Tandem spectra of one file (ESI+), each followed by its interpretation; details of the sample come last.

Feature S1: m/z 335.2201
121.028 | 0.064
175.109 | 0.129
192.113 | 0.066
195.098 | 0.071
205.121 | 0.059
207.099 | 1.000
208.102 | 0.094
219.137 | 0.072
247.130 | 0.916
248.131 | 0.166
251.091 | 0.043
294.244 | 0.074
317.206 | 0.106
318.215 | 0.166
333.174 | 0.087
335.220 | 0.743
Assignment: C18H32NaO4+; most likely C18H32O4 as [M+Na]+. No structure assigned. Confidence 0.96. Retention 5.7 min.
Annotated peaks: 121.028 C7H5O2+; 175.109 C10H16NaO+; 195.098 C9H16NaO3+; 205.121 C11H18NaO2+; 207.099 C10H16NaO3+; 219.137 C12H20NaO2+; 247.130 C13H20NaO3+ (loss of C5H12O); 317.206 C18H30NaO3+ (loss of H2O); 335.220 C18H32NaO4+ precursor

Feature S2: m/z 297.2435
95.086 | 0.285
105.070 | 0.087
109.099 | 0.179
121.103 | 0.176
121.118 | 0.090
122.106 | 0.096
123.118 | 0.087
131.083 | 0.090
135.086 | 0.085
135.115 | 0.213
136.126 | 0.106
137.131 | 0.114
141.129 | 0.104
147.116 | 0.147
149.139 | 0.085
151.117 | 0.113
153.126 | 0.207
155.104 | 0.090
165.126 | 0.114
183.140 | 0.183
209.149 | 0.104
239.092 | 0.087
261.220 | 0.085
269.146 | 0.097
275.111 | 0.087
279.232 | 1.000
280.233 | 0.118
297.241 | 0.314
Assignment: Ion formula C18H33O3+; adduct and structure open. Confidence 0.97. Retention 6.2 min.
Annotated peaks: 95.086 C7H11+; 105.070 C8H9+; 109.099 C8H13+; 121.103 C9H13+; 123.118 C9H15+; 135.115 C10H15+; 137.131 C10H17+; 147.116 C11H15+; 153.126 C10H17O+; 165.126 C11H17O+; 183.140 C11H19O2+; 261.220 C18H29O+ (loss of 2 H2O); 279.232 C18H31O2+ (loss of H2O); 297.241 C18H33O3+ precursor

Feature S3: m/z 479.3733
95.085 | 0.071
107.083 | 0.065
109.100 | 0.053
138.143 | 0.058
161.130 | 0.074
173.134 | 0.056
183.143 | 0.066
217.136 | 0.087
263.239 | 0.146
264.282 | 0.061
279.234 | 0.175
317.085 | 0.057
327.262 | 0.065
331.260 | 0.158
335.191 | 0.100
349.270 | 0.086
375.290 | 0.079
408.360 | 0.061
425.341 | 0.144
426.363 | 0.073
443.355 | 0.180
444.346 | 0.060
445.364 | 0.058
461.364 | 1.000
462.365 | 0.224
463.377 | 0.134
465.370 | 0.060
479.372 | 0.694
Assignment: Ion formula C29H51O5+; adduct and structure open. Confidence 0.98. Retention 6.3 min.
Annotated peaks: 95.085 C7H11+; 109.100 C8H13+; 173.134 C13H17+; 263.239 C18H31O+; 279.234 C18H31O2+; 331.260 C22H35O2+; 349.270 C22H37O3+; 375.290 C24H39O3+; 425.341 C29H45O2+ (loss of 3 H2O); 443.355 C29H47O3+ (loss of 2 H2O); 461.364 C29H49O4+ (loss of H2O); 479.372 C29H51O5+ precursor

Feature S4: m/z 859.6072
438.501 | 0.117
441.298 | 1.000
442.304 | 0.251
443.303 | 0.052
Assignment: Ion formula C52H84NaO8+; adduct and structure open. Likely class: Benzene and substituted derivatives. Confidence 0.99. Retention 10.6 min.

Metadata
Species: Cyanobacteria
Mass spectrometer: maXis
Preparation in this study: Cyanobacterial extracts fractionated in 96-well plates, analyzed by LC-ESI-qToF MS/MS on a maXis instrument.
Sample metadata: method: LC-ESI-qToF MS/MS, maXis
Data set: Cyanobacteria
